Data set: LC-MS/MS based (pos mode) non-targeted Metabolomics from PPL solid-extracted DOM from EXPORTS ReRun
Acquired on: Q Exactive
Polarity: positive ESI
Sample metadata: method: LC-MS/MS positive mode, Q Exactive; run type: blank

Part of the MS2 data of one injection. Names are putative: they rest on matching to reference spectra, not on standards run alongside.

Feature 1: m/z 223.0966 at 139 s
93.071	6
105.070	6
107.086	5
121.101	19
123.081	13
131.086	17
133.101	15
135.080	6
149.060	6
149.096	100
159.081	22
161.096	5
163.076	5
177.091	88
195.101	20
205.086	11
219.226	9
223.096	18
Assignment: C12H15O4+; most likely C12H14O4 as [M+H]+. No structure assigned.
Peak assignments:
  223.096 precursor
  205.086 C12H13O3+ loss of H2O
  177.091 C11H13O2+ loss of CH2O2
  163.076 C10H11O2+ loss of C2H4O2
  161.096 C11H13O+ loss of CH2O3
  159.081 C11H11O+ loss of CH2O2 + H2O
  149.096 C10H13O+ loss of C2H2O3
  149.060 C9H9O2+ loss of C3H6O2
  135.080 C9H11O+ loss of C3H4O3
  133.101 C10H13+ loss of C2H2O4
  131.086 C10H11+ loss of C2H4O4
  123.081 C8H11O+ loss of C4H4O3
  121.101 C9H13+ loss of C3H2O4
  107.086 C8H11+ loss of C4H4O4
  105.070 C8H9+ loss of C4H6O4
  93.071 C7H9+ loss of C5H6O4

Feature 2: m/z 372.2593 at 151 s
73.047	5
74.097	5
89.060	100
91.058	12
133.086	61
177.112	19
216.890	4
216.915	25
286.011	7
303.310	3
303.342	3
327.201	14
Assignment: C16H38NO8+; most likely C16H34O8 as [M+NH4]+. No structure assigned.
Structure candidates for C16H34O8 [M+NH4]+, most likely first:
  CCOCCOCCOCCOCCOCCOCCOCCO: 19%
  CC(C)(C)OOCCOCCOCCOCCOCCOCCO (in silico): 9%
  other: 72%
Peak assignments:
  327.201 C14H31O8+ loss of C2H7N
  177.112 C8H17O4+ loss of C8H21NO4
  133.086 C6H13O3+
  89.060 C4H9O2+

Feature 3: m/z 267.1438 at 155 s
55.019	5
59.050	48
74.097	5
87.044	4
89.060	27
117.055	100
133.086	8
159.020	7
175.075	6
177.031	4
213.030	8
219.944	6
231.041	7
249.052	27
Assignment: C11H23O7+; most likely C11H22O7 as [M+H]+. No structure assigned.
Structure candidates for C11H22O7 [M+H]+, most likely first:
  COC(=O)COCCOCCOCCOCCO: 26%
  other: 74%
Peak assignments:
  133.086 C6H13O3+ loss of C5H10O4
  117.055 C5H9O3+ loss of C6H14O4
  89.060 C4H9O2+ loss of C7H14O5
  87.044 C4H7O2+ loss of C7H16O5
  59.050 C3H7O+
  55.019 C3H3O+

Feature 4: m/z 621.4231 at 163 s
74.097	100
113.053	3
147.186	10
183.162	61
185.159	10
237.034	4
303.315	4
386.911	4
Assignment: Not annotated.

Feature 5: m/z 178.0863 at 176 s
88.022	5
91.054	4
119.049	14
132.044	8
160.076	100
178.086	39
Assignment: Ion formula C10H12NO2+; adduct and structure open.
Structure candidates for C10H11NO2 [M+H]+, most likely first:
  2-oxo-N-(p-tolyl)propanamide, CC(=O)C(=O)Nc1ccc(C)cc1: 6%
  5-Hydroxytryptophol, OCCc1c[nH]c2ccc(O)cc12: 5%
  other: 89%
Peak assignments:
  178.086 precursor
  160.076 C10H10NO+ loss of H2O
  132.044 C8H6NO+ loss of C2H6O
  119.049 C8H7O+ loss of C2H5NO

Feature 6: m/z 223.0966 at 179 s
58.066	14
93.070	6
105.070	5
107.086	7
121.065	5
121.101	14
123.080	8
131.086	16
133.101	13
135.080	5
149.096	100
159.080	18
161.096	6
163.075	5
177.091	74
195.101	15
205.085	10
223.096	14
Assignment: C12H15O4+; most likely C12H14O4 as [M+H]+. No structure assigned.
Peak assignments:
  223.096 precursor
  205.085 C12H13O3+ loss of H2O
  195.101 C11H15O3+ loss of CO
  177.091 C11H13O2+ loss of CH2O2
  163.075 C10H11O2+ loss of C2H4O2
  161.096 C11H13O+ loss of CH2O3
  159.080 C11H11O+ loss of CH2O2 + H2O
  149.096 C10H13O+ loss of C2H2O3
  133.101 C10H13+ loss of C2H2O4
  131.086 C10H11+ loss of C2H4O4
  123.080 C8H11O+ loss of C4H4O3
  121.101 C9H13+ loss of C3H2O4
  121.065 C8H9O+ loss of C4H6O3
  107.086 C8H11+ loss of C4H4O4
  105.070 C8H9+ loss of C4H6O4
  93.070 C7H9+ loss of C5H6O4

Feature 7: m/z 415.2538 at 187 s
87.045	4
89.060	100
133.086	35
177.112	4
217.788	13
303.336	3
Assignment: [M+H]+ of C18H38O10: Nonaethylene glycol, OCCOCCOCCOCCOCCOCCOCCOCCOCCO. Class: Organooxygen compounds.
Structure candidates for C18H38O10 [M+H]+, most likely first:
  Nonaethylene glycol, OCCOCCOCCOCCOCCOCCOCCOCCOCCO: 91%
  other: 9%
Peak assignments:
  133.086 C6H13O3+ (piece *CCOCCOCCO)
  89.060 C4H9O2+ (piece *CCOCCO)

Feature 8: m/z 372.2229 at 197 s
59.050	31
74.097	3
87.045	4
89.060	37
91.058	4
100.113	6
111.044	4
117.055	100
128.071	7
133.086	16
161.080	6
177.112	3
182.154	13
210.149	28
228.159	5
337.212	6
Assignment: Ion formula C15H34NO9+; adduct and structure open.
Peak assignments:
  210.149 C12H20NO2+ loss of C3H14O7
  182.154 C11H20NO+ loss of C4H14O8
  161.080 C7H13O4+
  133.086 C6H13O3+
  117.055 C5H9O3+
  111.044 C6H7O2+
  89.060 C4H9O2+
  59.050 C3H7O+

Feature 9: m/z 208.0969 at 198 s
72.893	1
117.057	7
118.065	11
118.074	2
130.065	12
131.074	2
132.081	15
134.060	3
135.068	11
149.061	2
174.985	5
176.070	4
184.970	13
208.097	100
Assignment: Ion formula C11H14NO3+; adduct and structure open.
Structure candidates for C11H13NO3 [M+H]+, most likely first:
  Toloxatone, Cc1cccc(N2CC(CO)OC2=O)c1: 31%
  other: 69%
Peak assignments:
  208.097 precursor
  176.070 C10H10NO2+ loss of CH4O
  149.061 C9H9O2+ loss of C2H5NO
  135.068 C8H9NO+•
  134.060 C8H8NO+ loss of C3H6O2
  132.081 C9H10N+ loss of C2H4O3
  131.074 C9H9N+•
  130.065 C9H8N+ loss of C2H6O3
  118.065 C8H8N+ loss of C3H6O3
  117.057 C8H7N+•

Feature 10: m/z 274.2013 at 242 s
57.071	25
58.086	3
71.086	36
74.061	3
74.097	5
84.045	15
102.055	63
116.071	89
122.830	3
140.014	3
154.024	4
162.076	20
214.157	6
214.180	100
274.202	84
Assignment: C14H28NO4+; most likely C14H27NO4 as [M+H]+. No structure assigned. Class: Carboxylic acids and derivatives.
Structure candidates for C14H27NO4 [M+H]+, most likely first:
  3-[2-carboxyethyl(octyl)amino]propanoic acid, CCCCCCCCN(CCC(=O)O)CCC(=O)O: 36%
  3-[2-carboxyethyl(2-ethylhexyl)amino]propanoic acid, CCCCC(CC)CN(CCC(=O)O)CCC(=O)O: 18%
  other: 46%
Peak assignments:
  274.202 precursor
  214.180 C12H24NO2+ loss of C2H4O2
  162.076 C6H12NO4+ loss of C8H16
  116.071 C5H10NO2+ loss of C9H18O2
  102.055 C4H8NO2+ loss of C10H20O2
  84.045 C4H6NO+ loss of C10H22O3
  74.097 C4H12N+
  71.086 C5H11+
  57.071 C4H9+

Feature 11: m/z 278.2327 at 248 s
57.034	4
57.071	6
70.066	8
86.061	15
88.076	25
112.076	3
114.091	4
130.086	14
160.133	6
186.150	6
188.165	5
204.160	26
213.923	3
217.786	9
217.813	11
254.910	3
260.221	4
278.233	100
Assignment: C14H32NO4+; most likely C14H31NO4 as [M+H]+. No structure assigned.
Structure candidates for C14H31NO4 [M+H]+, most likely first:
  1-butoxy-3-[(3-butoxy-2-hydroxypropyl)amino]propan-2-ol, CCCCOCC(O)CNCC(O)COCCCC: 44%
  other: 56%
Peak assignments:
  278.233 precursor
  204.160 C10H22NO3+ loss of C4H10O
  188.165 C10H22NO2+ loss of C4H10O2
  160.133 C8H18NO2+ loss of C6H14O2
  130.086 C6H12NO2+ loss of C8H20O2
  114.091 C6H12NO+ loss of C8H20O3
  112.076 C6H10NO+ loss of C8H22O3
  88.076 C4H10NO+ loss of C10H22O3
  86.061 C4H8NO+ loss of C10H24O3
  70.066 C4H8N+
  57.071 C4H9+
  57.034 C3H5O+

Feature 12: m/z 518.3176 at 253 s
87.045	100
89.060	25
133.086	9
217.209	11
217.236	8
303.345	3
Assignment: C22H48NO12+; most likely C22H44O12 as [M+NH4]+. No structure assigned.
Structure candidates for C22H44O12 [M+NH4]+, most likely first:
  CC(=O)OCCOCCOCCOCCOCCOCCOCCOCCOCCOCCO (in silico): 21%
  COC(=O)CCOCCOCCOCCOCCOCCOCCOCCOCCOCCO: 3%
  other: 76%
Peak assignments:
  133.086 C6H13O3+
  89.060 C4H9O2+
  87.045 C4H7O2+

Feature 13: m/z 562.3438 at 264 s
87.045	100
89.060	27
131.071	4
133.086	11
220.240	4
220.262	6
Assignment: C24H52NO13+; most likely C24H48O13 as [M+NH4]+. No structure assigned.
Structure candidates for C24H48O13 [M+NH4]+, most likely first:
  CC(=O)OCCOCCOCCOCCOCCOCCOCCOCCOCCOCCOCCO (in silico): 22%
  other: 78%
Peak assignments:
  133.086 C6H13O3+
  89.060 C4H9O2+
  87.045 C4H7O2+

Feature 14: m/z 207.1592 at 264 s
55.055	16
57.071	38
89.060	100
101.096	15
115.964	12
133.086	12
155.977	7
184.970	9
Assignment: [M+H]+ of C10H22O4: Triethylene glycol monobutyl ether, CCCCOCCOCCOCCO. Class: Organooxygen compounds.
Structure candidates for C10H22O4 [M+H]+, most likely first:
  Triethylene glycol monobutyl ether, CCCCOCCOCCOCCO: 90%
  other: 10%
Peak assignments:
  133.086 C6H13O3+ (piece *CCOCCOCCO)
  101.096 C6H13O+ (piece *CCOCCCC)
  89.060 C4H9O2+ (piece *CCOCCO)
  57.071 C4H9+ (piece *CCCC)
  55.055 C4H7+ loss of C6H16O4

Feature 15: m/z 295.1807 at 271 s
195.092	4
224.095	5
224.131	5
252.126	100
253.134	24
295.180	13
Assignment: C19H23N2O+; most likely C19H22N2O as [M+H]+. No structure assigned.
Structure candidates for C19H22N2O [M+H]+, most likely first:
  6-(3-ethyl-4-propoxyphenyl)-2-methyl-1H-benzimidazole, CCCOc1ccc(-c2ccc3nc(C)[nH]c3c2)cc1CC: 41%
  other: 59%
Peak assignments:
  295.180 precursor
  253.134 C16H17N2O+ loss of C3H6
  252.126 C16H16N2O+•

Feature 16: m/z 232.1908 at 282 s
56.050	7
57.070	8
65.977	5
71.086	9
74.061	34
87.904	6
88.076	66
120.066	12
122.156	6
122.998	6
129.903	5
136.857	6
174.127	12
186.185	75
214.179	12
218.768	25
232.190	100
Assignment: C12H26NO3+; most likely C12H25NO3 as [M+H]+. No structure assigned. Class: Carboxylic acids and derivatives.
Structure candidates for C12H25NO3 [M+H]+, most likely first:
  CCCCCCCCN(CCO)CC(=O)O (in silico): 15%
  other: 85%
Peak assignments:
  232.190 precursor
  186.185 C11H24NO+ loss of CH2O2
  120.066 C4H10NO3+ loss of C8H16
  88.076 C4H10NO+ loss of C8H16O2
  74.061 C3H8NO+ loss of C9H18O2
  71.086 C5H11+ loss of C7H15NO3
  57.070 C4H9+ loss of C8H17NO3
  56.050 C3H6N+ loss of C9H20O3

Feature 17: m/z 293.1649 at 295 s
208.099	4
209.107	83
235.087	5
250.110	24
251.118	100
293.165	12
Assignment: Tentative composition C19H21N2O+.
Peak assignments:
  293.165 precursor
  251.118 C16H15N2O+ loss of C3H6
  250.110 C16H14N2O+•
  235.087 C15H11N2O+ loss of C4H10
  209.107 C14H13N2+ loss of C5H8O

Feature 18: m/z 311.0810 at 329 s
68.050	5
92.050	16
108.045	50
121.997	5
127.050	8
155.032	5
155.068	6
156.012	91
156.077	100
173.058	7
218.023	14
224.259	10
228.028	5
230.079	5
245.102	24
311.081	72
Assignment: Neutral formula C12H14N4O4S ([M+H]+); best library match Sulfadimethoxine, SMILES COc1cc(NS(=O)(=O)c2ccc(N)cc2)nc(OC)n1.
Peak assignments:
  311.081 precursor
  218.023 C6H8N3O4S+ (piece *S(=O)(=O)Nc1cc(OC)nc(OC)n1)
  156.077 C6H10N3O2+ (piece *Nc1cc(OC)nc(OC)n1)
  156.012 C6H6NO2S+ (piece *S(=O)(=O)c1ccc(N)cc1)
  127.050 C5H7N2O2+ loss of C7H8N2O2S
  108.045 C6H6NO+
  92.050 C6H6N+ (piece *c1ccc(N)cc1)

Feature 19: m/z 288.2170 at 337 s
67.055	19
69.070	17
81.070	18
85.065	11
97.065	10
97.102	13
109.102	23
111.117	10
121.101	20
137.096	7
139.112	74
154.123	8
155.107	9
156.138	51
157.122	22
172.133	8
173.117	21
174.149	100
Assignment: Ion formula C15H30NO4+; adduct and structure open.
Peak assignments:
  174.149 C9H20NO2+ loss of C6H10O2
  173.117 C9H17O3+ loss of C6H13NO
  172.133 C9H18NO2+ loss of C6H12O2
  157.122 C9H17O2+ loss of C6H13NO2
  156.138 C9H18NO+ loss of C6H12O3
  155.107 C9H15O2+ loss of C6H15NO2
  154.123 C9H16NO+ loss of C6H14O3
  139.112 C9H15O+ loss of C6H15NO3
  137.096 C9H13O+ loss of C6H17NO3
  121.101 C9H13+ loss of C6H17NO4
  111.117 C8H15+ loss of C7H15NO4
  109.102 C8H13+ loss of C7H17NO4
  97.102 C7H13+ loss of C8H17NO4
  97.065 C6H9O+ loss of C9H21NO3
  85.065 C5H9O+
  81.070 C6H9+
  69.070 C5H9+
  67.055 C5H7+

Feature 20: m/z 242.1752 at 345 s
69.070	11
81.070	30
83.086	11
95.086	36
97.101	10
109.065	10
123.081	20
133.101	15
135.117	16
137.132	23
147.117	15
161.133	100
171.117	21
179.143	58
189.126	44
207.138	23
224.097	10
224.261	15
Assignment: Ion formula C13H24NO3+; adduct and structure open.
Peak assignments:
  207.138 C13H19O2+ loss of H2O + NH3
  179.143 C12H19O+ loss of CH5NO2
  171.117 C13H15+ loss of H9NO3
  161.133 C12H17+ loss of CH7NO3
  147.117 C11H15+ loss of C2H9NO3
  137.132 C10H17+ loss of C3H7NO3
  135.117 C10H15+ loss of C3H9NO3
  133.101 C10H13+ loss of C3H11NO3
  123.081 C8H11O+ loss of C5H13NO2
  109.065 C7H9O+ loss of C6H15NO2
  97.101 C7H13+ loss of C6H11NO3
  95.086 C7H11+ loss of C6H13NO3
  83.086 C6H11+ loss of C7H13NO3
  81.070 C6H9+ loss of C7H15NO3
  69.070 C5H9+ loss of C8H15NO3

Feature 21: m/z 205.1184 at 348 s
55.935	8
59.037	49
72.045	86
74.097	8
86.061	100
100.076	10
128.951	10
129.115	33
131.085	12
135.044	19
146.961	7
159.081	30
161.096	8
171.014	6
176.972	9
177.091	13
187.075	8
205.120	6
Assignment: C8H17N2O4+; most likely C8H16N2O4 as [M+H]+. No structure assigned.
Structure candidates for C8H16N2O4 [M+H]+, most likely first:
  (8-amino-8-oxooctyl) nitrate, NC(=O)CCCCCCCO[N+](=O)[O-]: 37%
  other: 63%
Peak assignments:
  205.120 precursor
  100.076 C5H10NO+ loss of C3H7NO3
  86.061 C4H8NO+ loss of C4H9NO3
  74.097 C4H12N+ loss of C4H5NO4
  72.045 C3H6NO+ loss of C5H11NO3

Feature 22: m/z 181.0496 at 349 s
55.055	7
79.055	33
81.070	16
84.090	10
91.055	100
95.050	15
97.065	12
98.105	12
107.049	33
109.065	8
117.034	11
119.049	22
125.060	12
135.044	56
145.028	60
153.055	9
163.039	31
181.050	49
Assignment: Ion formula C9H9O4+; adduct and structure open.
Peak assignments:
  181.050 precursor
  163.039 C9H7O3+ loss of H2O
  153.055 C8H9O3+ loss of CO
  145.028 C9H5O2+ loss of 2 H2O
  135.044 C8H7O2+ loss of CH2O2
  125.060 C7H9O2+ loss of C2O2
  119.049 C8H7O+ loss of CH2O3
  117.034 C8H5O+ loss of CH2O2 + H2O
  109.065 C7H9O+ loss of C2O3
  107.049 C7H7O+ loss of C2H2O3
  97.065 C6H9O+ loss of C3O3
  95.050 C6H7O+ loss of C3H2O3
  91.055 C7H7+ loss of C2H2O4
  81.070 C6H9+ loss of C3O4
  79.055 C6H7+ loss of C3H2O4

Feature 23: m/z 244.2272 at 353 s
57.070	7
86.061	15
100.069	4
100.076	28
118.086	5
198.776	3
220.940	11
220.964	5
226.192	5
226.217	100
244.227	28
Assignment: C14H30NO2+; most likely C14H29NO2 as [M+H]+. No structure assigned.
Peak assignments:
  244.227 precursor
  226.217 C14H28NO+ loss of H2O
  118.086 C5H12NO2+ loss of C9H18
  100.076 C5H10NO+ loss of C9H20O
  86.061 C4H8NO+ loss of C10H22O
  57.070 C4H9+ loss of C10H21NO2

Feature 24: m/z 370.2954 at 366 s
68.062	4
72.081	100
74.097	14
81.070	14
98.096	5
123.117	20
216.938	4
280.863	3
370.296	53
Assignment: Ion formula C21H40NO4+; adduct and structure open.
Peak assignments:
  370.296 precursor
  123.117 C9H15+
  98.096 C6H12N+
  81.070 C6H9+
  74.097 C4H12N+
  72.081 C4H10N+

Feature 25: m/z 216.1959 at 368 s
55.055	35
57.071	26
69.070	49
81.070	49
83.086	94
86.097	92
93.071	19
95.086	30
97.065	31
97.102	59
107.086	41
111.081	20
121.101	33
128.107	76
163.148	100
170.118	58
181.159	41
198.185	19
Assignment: Ion formula C12H26NO2+; adduct and structure open.
Peak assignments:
  198.185 C12H24NO+ loss of H2O
  181.159 C12H21O+ loss of H2O + NH3
  163.148 C12H19+ loss of 2 H2O + NH3
  121.101 C9H13+ loss of C3H13NO2
  111.081 C7H11O+ loss of C5H15NO
  107.086 C8H11+ loss of C4H15NO2
  97.102 C7H13+ loss of C5H13NO2
  97.065 C6H9O+ loss of C6H17NO
  95.086 C7H11+ loss of C5H15NO2
  93.071 C7H9+ loss of C5H17NO2
  83.086 C6H11+ loss of C6H15NO2
  81.070 C6H9+ loss of C6H17NO2
  69.070 C5H9+ loss of C7H17NO2
  57.071 C4H9+ loss of C8H17NO2
  55.055 C4H7+ loss of C8H19NO2

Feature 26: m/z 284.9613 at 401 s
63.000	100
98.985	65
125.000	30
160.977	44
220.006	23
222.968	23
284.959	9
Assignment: Tris(2-chloroethyl) phosphate, C6H12Cl3O4P, [M+H]+, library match (level 2). SMILES O=P(OCCCl)(OCCCl)OCCCl

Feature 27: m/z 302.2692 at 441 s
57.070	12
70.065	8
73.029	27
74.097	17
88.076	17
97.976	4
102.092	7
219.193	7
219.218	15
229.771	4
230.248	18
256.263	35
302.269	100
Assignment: C17H36NO3+; most likely C17H35NO3 as [M+H]+. No structure assigned.
Peak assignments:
  302.269 precursor
  256.263 C16H34NO+ loss of CH2O2
  230.248 C14H32NO+ loss of C3H4O2
  102.092 C5H12NO+
  88.076 C4H10NO+
  74.097 C4H12N+
  73.029 C3H5O2+
  70.065 C4H8N+
  57.070 C4H9+

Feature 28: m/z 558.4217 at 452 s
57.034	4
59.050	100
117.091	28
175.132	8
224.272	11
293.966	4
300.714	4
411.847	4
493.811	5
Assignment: [M+NH4]+ of C27H56O10: PPG (9), CC(O)COC(C)COC(C)COC(C)COC(C)COC(C)COC(C)COC(C)COC(C)CO.
Structure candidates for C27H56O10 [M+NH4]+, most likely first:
  PPG (9), CC(O)COC(C)COC(C)COC(C)COC(C)COC(C)COC(C)COC(C)COC(C)CO: 96%
  other: 4%
Peak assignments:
  175.132 C9H19O3+
  117.091 C6H13O2+
  59.050 C3H7O+
  57.034 C3H5O+

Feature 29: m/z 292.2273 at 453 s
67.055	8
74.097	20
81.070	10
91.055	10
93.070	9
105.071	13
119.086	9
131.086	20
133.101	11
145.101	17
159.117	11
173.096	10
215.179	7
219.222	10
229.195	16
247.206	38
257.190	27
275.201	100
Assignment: Tentative composition C18H30NO2+.
Peak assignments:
  275.201 C18H27O2+ loss of NH3
  247.206 C17H27O+ loss of CH3NO
  229.195 C17H25+ loss of CH5NO2
  215.179 C16H23+ loss of C2H7NO2
  159.117 C12H15+ loss of C6H15NO2
  145.101 C11H13+ loss of C7H17NO2
  133.101 C10H13+ loss of C8H17NO2
  131.086 C10H11+ loss of C8H19NO2
  119.086 C9H11+ loss of C9H19NO2
  105.071 C8H9+ loss of C10H21NO2
  93.070 C7H9+ loss of C11H21NO2
  91.055 C7H7+
  81.070 C6H9+
  74.097 C4H12N+
  67.055 C5H7+
